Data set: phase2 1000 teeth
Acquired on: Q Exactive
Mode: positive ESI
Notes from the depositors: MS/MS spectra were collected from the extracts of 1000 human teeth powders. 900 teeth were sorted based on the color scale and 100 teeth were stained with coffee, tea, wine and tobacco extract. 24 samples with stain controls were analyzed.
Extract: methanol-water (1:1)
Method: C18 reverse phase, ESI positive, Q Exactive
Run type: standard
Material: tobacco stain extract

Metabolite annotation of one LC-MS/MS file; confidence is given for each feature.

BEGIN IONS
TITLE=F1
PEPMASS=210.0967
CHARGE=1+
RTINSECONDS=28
81.0335 9 C5H5O+
87.0075 2
87.0439 3
89.0232 71 C3H5O3+
99.0074 10 C4H3O3+
121.0645 14
129.0179 17 C5H5O4+ (loss of C2H11NO2)
129.0543 11 C6H9O3+ (loss of CH7NO3)
135.0285 4
139.0022 4
147.0285 8 C5H7O5+ (loss of C2H9NO)
157.0131 8
157.0493 29 C7H9O4+ (loss of 2 H2O + NH3)
164.0699 2
175.0597 100 C7H11O5+ (loss of H2O + NH3)
192.0649 2
192.1012 2
210.0944 3 C7H16NO6+ precursor
END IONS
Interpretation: C7H16NO6+; most likely C7H12O6 as [M+NH4]+. No structure assigned. (p = 0.98)

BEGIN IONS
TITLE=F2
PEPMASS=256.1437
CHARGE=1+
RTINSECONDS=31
106.0649 4 C7H8N+
108.0441 4 C6H6NO+
118.0648 4
119.0602 4 C7H7N2+
120.0680 19 C7H8N2+•
126.0547 3
130.0649 5 C9H8N+
132.0805 9 C9H10N+
133.0757 31 C8H9N2+
149.1071 11 C9H13N2+
157.0758 4
159.0914 6 C10H11N2+ (loss of C5H7NO)
192.0651 5
209.1072 3
221.1069 5 C15H13N2+ (loss of H2O + NH3)
238.0709 3
238.1333 100 C15H16N3+ (loss of H2O)
256.1436 98 C15H18N3O+ precursor
END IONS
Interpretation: C15H18N3O+; most likely C15H17N3O as [M+H]+. No structure assigned. (p = 0.99)

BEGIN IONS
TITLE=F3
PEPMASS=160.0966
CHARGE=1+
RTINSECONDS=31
84.0444 100 C4H6NO+ (loss of C3H8O2)
85.0283 94 C4H5O2+ (loss of C3H9NO)
86.0601 1
100.0755 46 C5H10NO+ (loss of C2H4O2)
102.0548 21 C4H8NO2+ (loss of C3H6O)
113.9635 2
114.0547 1
131.9739 1
137.0285 1
143.0700 32 C7H11O3+ (loss of NH3)
160.0954 12 C7H14NO3+ precursor
END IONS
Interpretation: C7H14NO3+; most likely C7H13NO3 as [M+H]+. No structure assigned. (p = 0.93).
Possible structures for C7H13NO3 [M+H]+ (probability): 14% prop-2-enyl 4-amino-3-hydroxybutanoate, C=CCOC(=O)CC(O)CN; 86% other

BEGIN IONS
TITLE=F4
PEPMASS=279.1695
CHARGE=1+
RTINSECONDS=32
80.0495 2
82.0650 2
94.0649 2
106.0648 1
120.0805 4
130.0648 8 C9H8N+
142.0860 2
161.1070 100 C10H13N2+
200.1276 2
217.0718 2
221.1281 15 C12H17N2O2+ (loss of C3H6O)
261.0862 1
261.1195 1
279.1693 38 C15H23N2O3+ precursor
END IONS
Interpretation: Ion formula probably C15H23N2O3+. (p = 0.73)

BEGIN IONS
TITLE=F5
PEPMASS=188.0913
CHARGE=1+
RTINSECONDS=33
84.0444 100 C4H6NO+
87.0440 8
98.0599 3 C5H8NO+ (loss of C3H6O3)
99.0437 2 C5H7O2+ (loss of C3H7NO2)
100.0756 2
112.0868 3
114.0548 3
116.0704 3 C5H10NO2+ (loss of C3H4O2)
124.0754 1 C7H10NO+ (loss of CH2O2 + H2O)
128.0703 3 C6H10NO2+ (loss of C2H4O2)
130.0496 24 C5H8NO3+ (loss of C3H6O)
142.0497 5
142.0860 15 C7H12NO2+ (loss of CH2O2)
142.1225 2
153.0544 6 C8H9O3+ (loss of H2O + NH3)
165.0069 1
170.0809 17 C8H12NO3+ (loss of H2O)
188.0914 11 C8H14NO4+ precursor
END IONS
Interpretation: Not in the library, but it fragments like Glutamic acid gamma methyl ester (COC(=O)CCC(N)C(=O)O) offset by +26.0157 = +C2H2. Formula C8H13NO4, [M+H]+. Treat the relationship as a lead only.
